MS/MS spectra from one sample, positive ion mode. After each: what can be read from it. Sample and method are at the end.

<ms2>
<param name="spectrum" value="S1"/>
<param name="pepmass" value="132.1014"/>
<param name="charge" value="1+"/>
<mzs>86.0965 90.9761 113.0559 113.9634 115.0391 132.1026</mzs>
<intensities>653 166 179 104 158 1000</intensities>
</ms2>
Likely formula C6H13NO2 ([M+H]+, ion C6H14NO2+). Class: Carboxylic acids and derivatives. Estimated probability 0.94. Retention time: 2.4 min.
Ranked candidates for C6H13NO2 [M+H]+: Isoleucine, CCC(C)C(N)C(=O)O 22%; Leucine, CC(C)CC(N)C(=O)O 5%; not listed 73%

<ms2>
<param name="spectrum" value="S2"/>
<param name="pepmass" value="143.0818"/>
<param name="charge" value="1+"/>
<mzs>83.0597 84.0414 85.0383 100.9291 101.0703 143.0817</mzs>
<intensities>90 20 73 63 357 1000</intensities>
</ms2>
Likely formula C6H10N2O2 ([M+H]+, ion C6H11N2O2+). Estimated probability 0.91. Retention time: 8.6 min.

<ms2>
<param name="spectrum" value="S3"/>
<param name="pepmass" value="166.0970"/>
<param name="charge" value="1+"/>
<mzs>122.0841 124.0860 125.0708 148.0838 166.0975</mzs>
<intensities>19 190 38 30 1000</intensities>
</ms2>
Likely formula C8H11N3O ([M+H]+, ion C8H12N3O+). Estimated probability 0.94. Retention time: 8.7 min.
Ranked candidates for C8H11N3O [M+H]+: CC(=O)Nc1cc(C)cc(N)n1 (in silico) 7%; CC(=O)Nc1nc(N)ccc1C (in silico) 5%; CC(=O)Nc1ccc(C)c(N)n1 (in silico) 4%; not listed 84%

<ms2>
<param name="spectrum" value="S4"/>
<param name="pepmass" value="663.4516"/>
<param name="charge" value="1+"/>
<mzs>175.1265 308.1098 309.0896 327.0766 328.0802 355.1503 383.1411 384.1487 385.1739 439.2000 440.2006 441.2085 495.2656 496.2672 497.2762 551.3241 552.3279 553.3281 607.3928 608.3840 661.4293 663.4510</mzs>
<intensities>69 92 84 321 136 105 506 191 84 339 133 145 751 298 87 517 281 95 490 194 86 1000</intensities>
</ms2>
Level 3: C42H63O4P | [M+H]+ | Tris(2,4-di-tert-butylphenyl)phosphate or isomer | CC(C)(C)c1ccc(OP(=O)(Oc2ccc(C(C)(C)C)cc2C(C)(C)C)Oc2ccc(C(C)(C)C)cc2C(C)(C)C)c(C(C)(C)C)c1. Retention time: 9.8 min.

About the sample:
MS platform: maXis
Run type: blank
Study: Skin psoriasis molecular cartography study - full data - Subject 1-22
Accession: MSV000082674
